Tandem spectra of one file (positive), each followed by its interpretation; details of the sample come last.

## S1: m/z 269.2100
95.0867 <35>,
97.1011 <59> C7H13+ (C9H16O3 lost),
109.0903 <30>,
121.0962 <31>,
123.1187 <36>,
125.0561 <23>,
125.0951 <144> C8H13O+ (C8H16O2 lost),
137.0916 <25>,
141.1241 <52>,
155.1072 <347> C9H15O2+ (C7H14O lost),
156.1069 <28>,
205.1947 <55> C15H25+ (CH2O2 + H2O lost),
223.2056 <150> C15H27O+ (CH2O2 lost),
224.2068 <27>,
233.1883 <71> C16H25O+ (2 H2O lost),
251.2002 <999> C16H27O2+ (H2O lost),
252.2039 <159>,
269.2094 <143> C16H29O3+ precursor
Result: C16H29O3+; most likely C16H28O3 as [M+H]+. No structure assigned. Estimated probability 0.75. It comes off at 344 s.

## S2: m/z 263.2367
85.0659 <39> C5H9O+ (C13H22 lost),
95.0844 <53> C7H11+ (C11H20O lost),
97.0984 <34>,
109.1041 <41>,
123.1170 <66> C9H15+ (C9H16O lost),
127.1010 <73>,
133.0634 <44>,
133.1035 <47>,
149.1396 <39>,
161.1329 <59> C12H17+ (C6H14O lost),
171.1177 <32>,
175.1488 <47> C13H19+ (C5H12O lost),
177.1436 <33>,
179.1778 <57> C13H23+ (C5H8O lost),
221.1536 <59>,
245.2274 <337> C18H29+ (H2O lost),
253.7780 <32>,
263.2364 <999> C18H31O+ precursor
Result: The ion is C18H31O+. Estimated probability 0.97. It comes off at 373 s.

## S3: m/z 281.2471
95.0868 <200> C7H11+ (C11H22O2 lost),
97.1012 <460> C7H13+ (C11H20O2 lost),
109.1023 <127> C8H13+ (C10H20O2 lost),
111.1162 <406> C8H15+ (C10H18O2 lost),
125.1328 <159> C9H17+ (C9H16O2 lost),
135.1158 <106> C10H15+ (C8H18O2 lost),
149.1341 <106> C11H17+ (C7H16O2 lost),
153.1303 <103>,
167.1463 <119>,
179.1440 <135> C12H19O+ (C6H14O lost),
193.1598 <140> C13H21O+ (C5H12O lost),
207.1748 <126> C14H23O+ (C4H10O lost),
245.2269 <571> C18H29+ (2 H2O lost),
247.2434 <238>,
263.2374 <999> C18H31O+ (H2O lost),
264.2370 <189>,
265.2545 <261>,
281.2460 <413> C18H33O2+ precursor
Result: The ion is C18H33O2+. Likely class: Fatty Acyls. Estimated probability 1.00. It comes off at 439 s.

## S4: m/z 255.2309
83.0883 <100>,
95.0840 <84> C7H11+ (C9H20O2 lost),
97.0516 <144>,
129.0946 <131>,
143.1097 <90>,
153.1327 <83>,
153.1686 <87>,
157.1180 <84>,
163.1482 <93>,
167.1526 <109>,
171.1350 <81>,
181.1573 <75> C12H21O+ (C4H10O lost),
199.1690 <130> C12H23O2+ (C4H8 lost),
219.2123 <712> C16H27+ (2 H2O lost),
220.2138 <117>,
237.2195 <999> C16H29O+ (H2O lost),
238.2252 <92>,
255.2340 <602> C16H31O2+ precursor
Result: The ion is C16H31O2+. Estimated probability 0.98. It comes off at 432 s.

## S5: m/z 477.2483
105.0330 <100> C7H5O+,
117.0917 <198> C6H13O2+,
163.0753 <999> C10H11O2+,
164.0786 <125>,
239.1272 <879> C13H19O4+,
240.1305 <121>
Result: The ion is C26H37O8+. Likely class: Benzene and substituted derivatives. Estimated probability 0.99. It comes off at 247 s.

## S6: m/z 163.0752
95.0835 <30>,
104.9966 <27>,
105.0341 <327> C7H5O+ (C3H6O lost),
148.0270 <29>,
163.0752 <999> C10H11O2+ precursor
Result: The ion is C10H11O2+. Possibly formed in the source. Estimated probability 0.90. It comes off at 350 s.

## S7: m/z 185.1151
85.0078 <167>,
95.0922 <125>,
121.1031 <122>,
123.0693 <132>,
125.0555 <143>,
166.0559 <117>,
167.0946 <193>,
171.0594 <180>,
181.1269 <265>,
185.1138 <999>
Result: Unknown. It comes off at 225 s.

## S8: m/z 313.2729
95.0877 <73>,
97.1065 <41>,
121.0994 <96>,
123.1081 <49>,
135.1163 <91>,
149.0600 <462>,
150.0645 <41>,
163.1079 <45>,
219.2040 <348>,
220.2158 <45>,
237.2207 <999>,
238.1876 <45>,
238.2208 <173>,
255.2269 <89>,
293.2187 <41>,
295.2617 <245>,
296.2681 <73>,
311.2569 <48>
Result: No annotation. It comes off at 443 s.

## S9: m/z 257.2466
83.0855 <13> C6H11+ (C10H22O2 lost),
85.0739 <11>,
85.1013 <13> C6H13+ (C10H20O2 lost),
89.0595 <71>,
97.1034 <23>,
99.1067 <11>,
101.0597 <27> C5H9O2+ (C11H24 lost),
103.0750 <38> C5H11O2+ (C11H22 lost),
107.0860 <14> C8H11+ (C8H22O2 lost),
117.0918 <27> C6H13O2+ (C10H20 lost),
131.1121 <10>,
135.1209 <11>,
137.1317 <10> C10H17+ (C6H16O2 lost),
173.1544 <13> C10H21O2+ (C6H12 lost),
181.1579 <11>,
187.1656 <12>,
239.2183 <11>,
257.2470 <999> C16H33O2+ precursor
Result: The ion is C16H33O2+. Likely class: Fatty Acyls. Estimated probability 0.99. It comes off at 457 s.
Ranked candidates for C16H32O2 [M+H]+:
- 30% Methyl pentadecanoate, CCCCCCCCCCCCCCC(=O)OC
- 3% Ethyl myristate, CCCCCCCCCCCCCC(=O)OCC
- 67% other

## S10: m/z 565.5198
95.0849 <42> C7H11+,
111.0824 <55>,
199.1574 <46>,
199.1712 <56> C12H23O2+,
207.1316 <91>,
227.2005 <54> C14H27O2+,
247.2429 <249> C18H31+,
248.2421 <40>,
265.2519 <999> C18H33O+,
266.2552 <168>,
283.2622 <868> C18H35O2+,
284.2688 <160>,
529.4606 <46>,
529.5022 <91> C36H65O2+ (2 H2O lost),
530.4941 <45>,
547.5095 <106> C36H67O3+ (H2O lost),
548.5093 <62>,
563.3848 <118>
Result: The ion is C36H69O4+. Likely class: Fatty Acyls. Estimated probability 1.00. It comes off at 466 s.

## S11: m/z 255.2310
95.0856 <134> C7H11+ (C9H20O2 lost),
97.0684 <163>,
97.1018 <152> C7H13+ (C9H18O2 lost),
115.0769 <123> C6H11O2+ (C10H20 lost),
121.1025 <140> C9H13+ (C7H18O2 lost),
125.0960 <139> C8H13O+ (C8H18O lost),
129.0937 <118>,
135.1163 <137> C10H15+ (C6H16O2 lost),
149.1303 <155>,
153.1266 <113> C10H17O+ (C6H14O lost),
157.1236 <92> C9H17O2+ (C7H14 lost),
181.1589 <162> C12H21O+ (C4H10O lost),
185.1559 <105>,
219.2109 <655> C16H27+ (2 H2O lost),
220.2154 <160>,
237.2200 <999> C16H29O+ (H2O lost),
238.2226 <131>,
255.2334 <469> C16H31O2+ precursor
Result: The ion is C16H31O2+. Estimated probability 1.00. It comes off at 431 s.

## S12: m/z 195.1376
81.0728 <47>,
83.0858 <36> C6H11+ (C6H8O2 lost),
91.0552 <48> C7H7+ (C5H12O2 lost),
93.0698 <143> C7H9+ (C5H10O2 lost),
95.0862 <37> C7H11+ (C5H8O2 lost),
107.0844 <134> C8H11+ (C4H8O2 lost),
117.0726 <37>,
121.1001 <30> C9H13+ (C3H6O2 lost),
123.1154 <61> C9H15+ (C3H4O2 lost),
131.0856 <74> C10H11+ (C2H8O2 lost),
133.1005 <165> C10H13+ (C2H6O2 lost),
135.0752 <31>,
135.1199 <108>,
149.1314 <232> C11H17+ (CH2O2 lost),
159.1181 <137> C12H15+ (2 H2O lost),
177.1261 <195> C12H17O+ (H2O lost),
178.1313 <28>,
195.1382 <999> C12H19O2+ precursor
Result: The ion is C12H19O2+. Estimated probability 1.00. It comes off at 250 s.

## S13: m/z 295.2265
95.0862 <118> C7H11+,
109.0945 <100>,
121.1026 <90> C9H13+ (C9H18O3 lost),
125.0957 <75> C8H13O+ (C10H18O2 lost),
151.1094 <155>,
161.1143 <82>,
163.1070 <80>,
171.0964 <102>,
189.1114 <196>,
195.1405 <88>,
241.1941 <125> C18H25+ (3 H2O lost),
259.2056 <140> C18H27O+ (2 H2O lost),
275.1957 <72>,
277.2151 <999> C18H29O2+ (H2O lost),
278.2176 <168>,
279.2356 <278>,
293.2081 <107>,
295.2267 <811> C18H31O3+ precursor
Result: The ion is C18H31O3+. Estimated probability 1.00. It comes off at 310 s.

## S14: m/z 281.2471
95.0860 <204> C7H11+ (C11H22O2 lost),
97.1002 <319> C7H13+ (C11H20O2 lost),
109.1029 <220> C8H13+ (C10H20O2 lost),
111.1161 <246> C8H15+ (C10H18O2 lost),
125.1337 <110> C9H17+ (C9H16O2 lost),
133.1053 <106>,
151.1144 <93>,
161.1329 <101>,
165.1262 <184> C11H17O+ (C7H16O lost),
179.1423 <142> C12H19O+ (C6H14O lost),
185.1541 <100> C11H21O2+ (C7H12 lost),
189.1615 <121>,
193.1569 <113> C13H21O+ (C5H12O lost),
245.2264 <586> C18H29+ (2 H2O lost),
246.2238 <112>,
263.2361 <999> C18H31O+ (H2O lost),
264.2408 <126>,
281.2462 <412> C18H33O2+ precursor
Result: The ion is C18H33O2+. Estimated probability 1.00. It comes off at 368 s.

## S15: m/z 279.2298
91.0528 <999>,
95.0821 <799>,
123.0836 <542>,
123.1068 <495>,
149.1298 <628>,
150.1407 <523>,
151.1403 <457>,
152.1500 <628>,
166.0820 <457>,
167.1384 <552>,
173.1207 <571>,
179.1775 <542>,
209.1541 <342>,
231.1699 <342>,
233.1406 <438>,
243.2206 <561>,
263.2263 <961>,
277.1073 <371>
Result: Unassigned. It comes off at 434 s.

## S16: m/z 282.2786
97.1014 <44> C7H13+ (C11H23NO lost),
107.0857 <18> C8H11+ (C10H25NO lost),
109.0988 <25>,
111.0800 <15> C7H11O+ (C11H25N lost),
111.1168 <17> C8H15+ (C10H21NO lost),
114.0916 <17> C6H12NO+ (C12H24 lost),
121.1029 <24> C9H13+ (C9H23NO lost),
125.0971 <15> C8H13O+ (C10H23N lost),
125.1349 <21>,
149.1341 <17> C11H17+ (C7H19NO lost),
163.1471 <24>,
177.1642 <22>,
247.2401 <104> C18H31+ (H2O + NH3 lost),
248.2465 <17>,
263.2363 <16>,
265.2540 <131> C18H33O+ (NH3 lost),
266.2551 <21>,
282.2780 <999> C18H36NO+ precursor
Result: [M+H]+ of FA 18:1 amide, C18H35NO. Estimated probability 0.96. It comes off at 436 s.

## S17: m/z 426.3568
95.0849 <57> C7H11+,
99.0806 <165> C6H11O+,
144.1038 <48>,
163.1438 <51>,
165.1620 <47> C12H21+,
237.2575 <105> C17H33+ (C8H15NO4 lost),
247.2372 <107>,
254.2844 <70> C17H36N+ (C8H12O4 lost),
265.2505 <999> C18H33O+ (C7H15NO3 lost),
266.2560 <201>,
282.2804 <143> C18H36NO+ (C7H12O3 lost),
283.2605 <147> C18H35O2+ (C7H13NO2 lost),
292.2634 <636> C19H34NO+ (C6H14O3 lost),
293.2665 <165>,
381.3379 <68> C24H45O3+ (CH3NO lost),
408.3465 <665> C25H46NO3+ (H2O lost),
409.3468 <199>,
426.3557 <105> C25H48NO4+ precursor
Result: The ion is C25H48NO4+. Estimated probability 0.99. It comes off at 458 s.

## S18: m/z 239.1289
95.0863 <115> C7H11+ (C6H8O4 lost),
105.0311 <283>,
117.0920 <200> C6H13O2+ (C7H6O2 lost),
121.1004 <81> C9H13+ (C4H6O4 lost),
163.0763 <999> C10H11O2+ (C3H8O2 lost),
164.0762 <279>,
195.1345 <46>,
221.1981 <106>,
221.2242 <86>,
239.1295 <175> C13H19O4+ precursor
Result: C13H19O4+; most likely C13H18O4 as [M+H]+. No structure assigned. Likely class: Benzene and substituted derivatives. Estimated probability 0.97. It comes off at 449 s.
Ranked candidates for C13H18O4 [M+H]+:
- 30% 1-(2-hydroxypropoxy)propan-2-yl benzoate, CC(O)COCC(C)OC(=O)c1ccccc1
- 12% 3-(3-hydroxypropoxy)propyl benzoate, O=C(OCCCOCCCO)c1ccccc1
- 6% 2-(2-hydroxypropoxy)propyl benzoate, CC(O)COC(C)COC(=O)c1ccccc1
- 6% 1-(1-hydroxypropan-2-yloxy)propan-2-yl benzoate, CC(CO)OCC(C)OC(=O)c1ccccc1
- 3% 2-(1-hydroxypropan-2-yloxy)propyl benzoate, CC(CO)OC(C)COC(=O)c1ccccc1
- 43% other

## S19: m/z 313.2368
105.0310 <130>,
109.1029 <146> C8H13+,
119.0835 <97>,
149.0607 <999> C9H9O2+ (C9H24O2 lost),
173.0840 <105>,
173.1200 <298>,
189.1135 <134> C9H17O4+ (C9H16 lost),
195.1416 <163>,
196.1437 <98>,
249.2195 <115> C17H29O+ (CH2O2 + H2O lost),
277.2169 <404> C18H29O2+ (2 H2O lost),
278.2231 <119>,
279.2306 <176>,
293.2141 <183>,
295.2266 <813> C18H31O3+ (H2O lost),
296.2309 <275>,
297.2421 <213>,
311.2282 <152>
Result: The ion is C18H33O4+. Estimated probability 0.92. It comes off at 317 s.

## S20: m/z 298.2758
95.0877 <47>,
96.0884 <38>,
97.0986 <43>,
101.0554 <39>,
103.0762 <40> C5H11O2+ (C13H25N lost),
109.1010 <56> C8H13+ (C10H23NO2 lost),
165.1661 <34>,
221.2333 <63>,
239.1754 <50>,
239.2345 <482> C16H31O+ (C2H5NO lost),
240.2444 <118>,
257.2466 <999> C16H33O2+ (C2H3N lost),
258.2493 <218>,
265.2531 <66>,
275.2615 <186>,
276.2654 <52>,
279.2266 <71>,
296.2875 <87>
Result: The ion is C18H36NO2+. Estimated probability 0.95. It comes off at 458 s.

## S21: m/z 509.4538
109.1018 <43> C8H13+,
121.0991 <43>,
135.1163 <55> C10H15+,
153.1232 <38>,
167.1398 <32>,
171.1365 <37>,
185.1545 <61> C11H21O2+,
199.1709 <44> C12H23O2+,
219.2112 <266> C16H27+,
220.2152 <48>,
237.2210 <999> C16H29O+,
238.2258 <176>,
255.2301 <806> C16H31O2+,
256.2352 <173>,
256.2633 <66>,
473.4334 <145> C32H57O2+ (2 H2O lost),
474.4351 <49>,
491.4470 <138> C32H59O3+ (H2O lost)
Result: The ion is C32H61O4+. Estimated probability 1.00. It comes off at 427 s.

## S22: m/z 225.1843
97.1024 <185> C7H13+ (C7H12O2 lost),
99.0824 <131>,
109.1019 <151> C8H13+ (C6H12O2 lost),
111.0837 <135>,
115.0735 <94>,
119.0853 <136> C9H11+ (C5H14O2 lost),
133.0946 <113>,
139.1143 <148>,
149.0934 <88>,
163.1478 <213> C12H19+ (C2H6O2 lost),
165.1689 <146>,
173.1366 <99>,
189.1642 <479> C14H21+ (2 H2O lost),
190.1633 <98>,
191.1703 <88>,
207.1739 <999> C14H23O+ (H2O lost),
208.1796 <101>,
225.1870 <431> C14H25O2+ precursor
Result: The ion is C14H25O2+. Estimated probability 0.96. It comes off at 299 s.

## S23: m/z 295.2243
81.0314 <102>,
91.0551 <241> C7H7+,
95.0502 <99> C6H7O+,
95.0894 <91>,
121.0950 <97>,
123.1119 <139>,
135.1163 <210> C10H15+ (C8H16O3 lost),
161.1292 <131>,
179.1439 <223> C12H19O+ (C6H12O2 lost),
180.1317 <110>,
189.1021 <159>,
191.0866 <92>,
249.2231 <92> C17H29O+ (CH2O2 lost),
277.2185 <999> C18H29O2+ (H2O lost),
279.2270 <129>,
293.1378 <91>,
293.2088 <201>,
295.2246 <112> C18H31O3+ precursor
Result: The ion is C18H31O3+. Estimated probability 0.94. It comes off at 416 s.

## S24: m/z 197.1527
91.0553 <290> C7H7+ (C5H14O2 lost),
95.0858 <279> C7H11+ (C5H10O2 lost),
96.0816 <87>,
99.0845 <90>,
105.0115 <82>,
105.0353 <152>,
105.0704 <93> C8H9+ (C4H12O2 lost),
109.0869 <93>,
110.0711 <104>,
121.0976 <91>,
133.1040 <120>,
135.1086 <80>,
137.0969 <167> C9H13O+ (C3H8O lost),
161.1314 <933> C12H17+ (2 H2O lost),
179.1076 <123>,
179.1437 <999> C12H19O+ (H2O lost),
180.1195 <128>,
180.1391 <93>
Result: C12H21O2+; most likely C12H20O2 as [M+H]+. No structure assigned. Estimated probability 0.90. It comes off at 335 s.
Ranked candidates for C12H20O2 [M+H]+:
- 23% 6-Dodecen-4-olide, CCCCCC=CCC1CCC(=O)O1
- 11% 2-propyl-2,3,4,5,8,9-hexahydrooxecin-10-one, CCCC1CCCC=CCCC(=O)O1
- 7% 3-ethylidene-5-hexyloxolan-2-one, CC=C1CC(CCCCCC)OC1=O
- 59% other

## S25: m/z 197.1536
81.0446 <115>,
93.0697 <131> C7H9+ (C5H12O2 lost),
95.0677 <96>,
95.0888 <238>,
97.1076 <135>,
99.0799 <148> C6H11O+ (C6H10O lost),
107.0805 <84>,
119.0803 <158>,
133.0903 <100>,
137.0966 <90> C9H13O+ (C3H8O lost),
137.1301 <135>,
141.0929 <98> C8H13O2+ (C4H8 lost),
159.1275 <119>,
161.1360 <279>,
162.1400 <146>,
163.1483 <94>,
179.1441 <999> C12H19O+ (H2O lost),
197.1548 <232> C12H21O2+ precursor
Result: The ion is C12H21O2+. Estimated probability 0.94. It comes off at 336 s.
Ranked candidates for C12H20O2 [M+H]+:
- 14% 8,8-dimethyl-1-oxaspiro[4.6]undecan-2-one, CC1(C)CCCC2(CCC(=O)O2)CC1
- 3% 6,8,8-trimethyl-1-oxaspiro[4.5]decan-2-one, CC1CC(C)(C)CCC12CCC(=O)O2
- 83% other

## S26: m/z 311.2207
109.1054 <50>,
121.1009 <54> C9H13+ (C9H18O4 lost),
137.0984 <39>,
139.1120 <97> C9H15O+ (C9H16O3 lost),
149.1269 <42>,
177.1113 <39>,
195.1401 <49> C12H19O2+ (C6H12O2 lost),
196.1231 <41>,
211.1342 <64> C12H19O3+ (C6H12O lost),
247.2045 <79> C17H27O+ (CH2O2 + H2O lost),
275.2030 <87> C18H27O2+ (2 H2O lost),
291.1985 <44>,
293.1514 <92>,
293.2108 <999> C18H29O3+ (H2O lost),
294.2162 <214>,
295.2010 <61>,
295.2274 <116>,
311.2228 <132> C18H31O4+ precursor
Result: The ion is C18H31O4+. Estimated probability 0.95. It comes off at 329 s.

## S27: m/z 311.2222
99.0806 <144> C6H11O+,
133.1018 <105> C10H13+ (C8H18O4 lost),
135.1157 <70> C10H15+ (C8H16O4 lost),
149.1348 <67>,
157.0865 <112> C8H13O3+ (C10H18O lost),
159.1174 <100> C12H15+ (C6H16O4 lost),
161.0993 <75>,
163.1123 <96> C11H15O+ (C7H16O3 lost),
175.0975 <414> C8H15O4+ (C10H16 lost),
177.1257 <216> C12H17O+ (C6H14O3 lost),
247.2067 <188> C17H27O+ (CH2O2 + H2O lost),
257.1888 <140> C18H25O+ (3 H2O lost),
275.1526 <76>,
275.1997 <999> C18H27O2+ (2 H2O lost),
276.2034 <176>,
293.2109 <581> C18H29O3+ (H2O lost),
294.2144 <133>,
311.2189 <67> C18H31O4+ precursor
Result: The ion is C18H31O4+. Likely class: Fatty Acyls. Estimated probability 1.00. It comes off at 296 s.

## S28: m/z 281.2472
95.0861 <564> C7H11+ (C11H22O2 lost),
97.1022 <514> C7H13+ (C11H20O2 lost),
109.1004 <305> C8H13+ (C10H20O2 lost),
111.1211 <187>,
123.1189 <237>,
135.1175 <202> C10H15+ (C8H18O2 lost),
137.1040 <198>,
151.1134 <167> C10H15O+ (C8H18O lost),
163.1380 <145>,
179.1813 <306> C13H23+ (C5H10O2 lost),
193.1458 <198>,
245.2280 <808> C18H29+ (2 H2O lost),
246.2234 <153>,
253.2527 <199> C17H33O+ (CO lost),
263.2361 <999> C18H31O+ (H2O lost),
264.2399 <243>,
265.2538 <222>,
281.2493 <664> C18H33O2+ precursor
Result: The ion is C18H33O2+. Estimated probability 0.99. It comes off at 401 s.

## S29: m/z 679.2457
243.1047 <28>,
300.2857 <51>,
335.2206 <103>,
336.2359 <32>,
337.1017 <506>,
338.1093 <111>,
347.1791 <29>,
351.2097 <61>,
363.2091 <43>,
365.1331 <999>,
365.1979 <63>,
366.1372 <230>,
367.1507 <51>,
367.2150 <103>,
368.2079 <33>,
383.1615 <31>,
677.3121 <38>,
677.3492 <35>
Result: Unassigned. It comes off at 298 s.

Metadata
Source: Homo sapiens
MS platform: maXis
Study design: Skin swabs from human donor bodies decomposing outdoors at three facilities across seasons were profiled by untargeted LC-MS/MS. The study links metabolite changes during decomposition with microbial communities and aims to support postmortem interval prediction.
Treatment: decomposition of donor body outdoors
Extract: 80% methanol
Method: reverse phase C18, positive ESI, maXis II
Clinical group: deceased
Material: skin swab
Title: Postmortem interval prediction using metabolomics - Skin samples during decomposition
